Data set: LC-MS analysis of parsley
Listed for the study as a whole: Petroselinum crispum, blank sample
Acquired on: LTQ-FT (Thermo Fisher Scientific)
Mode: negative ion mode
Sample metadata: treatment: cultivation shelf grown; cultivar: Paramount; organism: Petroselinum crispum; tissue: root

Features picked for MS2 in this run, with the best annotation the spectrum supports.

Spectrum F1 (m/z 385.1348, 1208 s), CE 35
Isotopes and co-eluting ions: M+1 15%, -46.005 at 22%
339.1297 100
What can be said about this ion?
Ion formula C14H25O12-; adduct and structure open.
Peak assignments: 339.1297 = C13H23O10-

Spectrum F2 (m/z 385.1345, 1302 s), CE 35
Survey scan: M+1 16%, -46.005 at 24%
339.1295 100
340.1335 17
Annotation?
Ion formula C14H25O12-; adduct and structure open. Class: Organooxygen compounds. Another ion of the same compound would help confirm this.
Peak assignments: 339.1295 = C13H23O10-

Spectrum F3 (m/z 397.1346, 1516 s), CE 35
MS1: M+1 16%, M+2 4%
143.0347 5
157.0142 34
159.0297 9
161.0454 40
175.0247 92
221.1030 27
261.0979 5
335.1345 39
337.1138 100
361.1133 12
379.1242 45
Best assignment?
Ion formula C15H25O12-; adduct and structure open.
Peak assignments: 379.1242 = C15H23O11- | 361.1133 = C15H21O10- | 337.1138 = C13H21O10- | 335.1345 = C14H23O9- | 261.0979 = C11H17O7- | 221.1030 = C9H17O6- | 175.0247 = C6H7O6- | 161.0454 = C6H9O5- | 159.0297 = C6H7O5- | 157.0142 = C6H5O5- | 143.0347 = C6H7O4-

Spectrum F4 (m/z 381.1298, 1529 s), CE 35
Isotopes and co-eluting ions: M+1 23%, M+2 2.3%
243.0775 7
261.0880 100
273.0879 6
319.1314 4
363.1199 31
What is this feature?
Ion formula C17H21N2O8-; adduct and structure open.
Peak assignments: 363.1199 = C17H19N2O7- | 319.1314 = C16H19N2O5- | 273.0879 = C14H13N2O4- | 261.0880 = C13H13N2O4- | 243.0775 = C13H11N2O3-

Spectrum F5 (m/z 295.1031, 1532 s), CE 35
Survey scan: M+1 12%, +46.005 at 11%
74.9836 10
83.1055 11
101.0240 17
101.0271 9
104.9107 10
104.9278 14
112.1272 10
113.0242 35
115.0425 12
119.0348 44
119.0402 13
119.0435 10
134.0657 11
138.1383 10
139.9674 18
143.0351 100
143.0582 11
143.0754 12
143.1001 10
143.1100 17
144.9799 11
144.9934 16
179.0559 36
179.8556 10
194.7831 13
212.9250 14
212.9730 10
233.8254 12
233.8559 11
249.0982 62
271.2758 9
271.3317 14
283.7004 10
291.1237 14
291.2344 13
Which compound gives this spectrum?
Ion formula C11H19O9-; adduct and structure open.
Peak assignments: 249.0982 = C10H17O7- | 179.0559 = C6H11O6- | 143.0351 = C6H7O4- | 119.0348 = C4H7O4- | 113.0242 = C5H5O3- | 101.0240 = C4H5O3-

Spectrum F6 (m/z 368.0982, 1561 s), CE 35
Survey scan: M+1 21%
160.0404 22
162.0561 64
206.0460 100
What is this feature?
C16H18NO9-; most likely C16H19NO9 as [M-H]-. No structure assigned.
Peak assignments: 206.0460 = C10H8NO4- | 162.0561 = C9H8NO2- | 160.0404 = C9H6NO2-

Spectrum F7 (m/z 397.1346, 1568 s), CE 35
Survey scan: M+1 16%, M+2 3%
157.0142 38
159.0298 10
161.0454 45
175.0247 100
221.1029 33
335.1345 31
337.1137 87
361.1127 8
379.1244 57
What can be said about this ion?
Ion formula C15H25O12-; adduct and structure open.
Peak assignments: 379.1244 = C15H23O11- | 361.1127 = C15H21O10- | 337.1137 = C13H21O10- | 335.1345 = C14H23O9- | 221.1029 = C9H17O6- | 175.0247 = C6H7O6- | 161.0454 = C6H9O5- | 159.0298 = C6H7O5- | 157.0142 = C6H5O5-

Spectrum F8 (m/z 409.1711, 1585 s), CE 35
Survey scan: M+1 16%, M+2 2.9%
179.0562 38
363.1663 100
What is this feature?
Ion formula C17H29O11-; adduct and structure open.
Peak assignments: 363.1663 = C16H27O9- | 179.0562 = C6H11O6-

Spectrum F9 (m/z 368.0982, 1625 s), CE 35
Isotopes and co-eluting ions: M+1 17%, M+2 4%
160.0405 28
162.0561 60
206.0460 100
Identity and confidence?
C16H18NO9-; most likely C16H19NO9 as [M-H]-. No structure assigned.
Peak assignments: 206.0460 = C10H8NO4- | 162.0561 = C9H8NO2- | 160.0405 = C9H6NO2-

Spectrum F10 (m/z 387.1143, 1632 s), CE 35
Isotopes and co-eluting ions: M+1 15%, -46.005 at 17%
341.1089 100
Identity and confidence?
Ion formula C13H23O13-; adduct and structure open.
Peak assignments: 341.1089 = C12H21O11-

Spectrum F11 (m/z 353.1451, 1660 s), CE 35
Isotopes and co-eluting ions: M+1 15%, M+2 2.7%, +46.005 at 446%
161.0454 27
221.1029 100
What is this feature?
Ion formula C14H25O10-; adduct and structure open.
Peak assignments: 221.1029 = C9H17O6- | 161.0454 = C6H9O5-

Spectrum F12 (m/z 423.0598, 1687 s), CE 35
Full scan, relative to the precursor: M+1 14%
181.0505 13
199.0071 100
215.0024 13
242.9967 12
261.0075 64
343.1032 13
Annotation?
C15H19O12S-; most likely C15H20O12S as [M-H]-. No structure assigned.
Possible structures for C15H20O12S [M-H]- (probability): 0.07 O=C(O)C(Cc1ccc(OS(=O)(=O)O)cc1)OC1OC(CO)C(O)C(O)C1O (in silico) | 0.05 O=C(OC1OC(CO)C(O)C(O)C1O)C(O)Cc1ccc(OS(=O)(=O)O)cc1 (in silico) | 0.88 none of these
Peak assignments: 343.1032 = C15H19O9- | 261.0075 = C9H9O7S- | 242.9967 = C9H7O6S- | 215.0024 = C8H7O5S- | 199.0071 = C8H7O4S- | 181.0505 = C9H9O4-

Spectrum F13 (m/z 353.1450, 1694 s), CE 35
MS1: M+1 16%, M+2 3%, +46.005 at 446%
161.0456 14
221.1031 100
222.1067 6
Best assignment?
Ion formula C14H25O10-; adduct and structure open. Class: Organooxygen compounds.
Peak assignments: 221.1031 = C9H17O6- | 161.0456 = C6H9O5-

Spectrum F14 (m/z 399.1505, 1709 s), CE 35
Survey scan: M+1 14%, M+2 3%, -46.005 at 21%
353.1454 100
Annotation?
Ion formula C15H27O12-; adduct and structure open.
Peak assignments: 353.1454 = C14H25O10-

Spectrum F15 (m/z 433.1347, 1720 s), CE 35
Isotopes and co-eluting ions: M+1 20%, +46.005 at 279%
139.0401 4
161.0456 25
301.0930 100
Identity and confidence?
Ion formula C18H25O12-; adduct and structure open.
Peak assignments: 301.0930 = C13H17O8- | 161.0456 = C6H9O5- | 139.0401 = C7H7O3-

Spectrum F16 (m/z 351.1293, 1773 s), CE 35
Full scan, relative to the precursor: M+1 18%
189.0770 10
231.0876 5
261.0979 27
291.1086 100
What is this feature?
Ion formula C14H23O10-; adduct and structure open.
Peak assignments: 291.1086 = C12H19O8- | 261.0979 = C11H17O7- | 231.0876 = C10H15O6- | 189.0770 = C8H13O5-

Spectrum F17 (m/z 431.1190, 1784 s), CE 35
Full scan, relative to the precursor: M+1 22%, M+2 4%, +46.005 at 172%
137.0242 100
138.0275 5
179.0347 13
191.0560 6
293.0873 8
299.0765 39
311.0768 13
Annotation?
Ion formula C18H23O12-; adduct and structure open.
Peak assignments: 311.0768 = C14H15O8- | 299.0765 = C13H15O8- | 293.0873 = C11H17O9- | 191.0560 = C7H11O6- | 179.0347 = C9H7O4- | 137.0242 = C7H5O3-

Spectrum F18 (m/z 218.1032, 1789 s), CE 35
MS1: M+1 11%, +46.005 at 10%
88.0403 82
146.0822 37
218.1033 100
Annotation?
Ion formula C9H16NO5-; adduct and structure open.
Peak assignments: 218.1033 = C9H16NO5- precursor | 146.0822 = C6H12NO3- | 88.0403 = C3H6NO2-
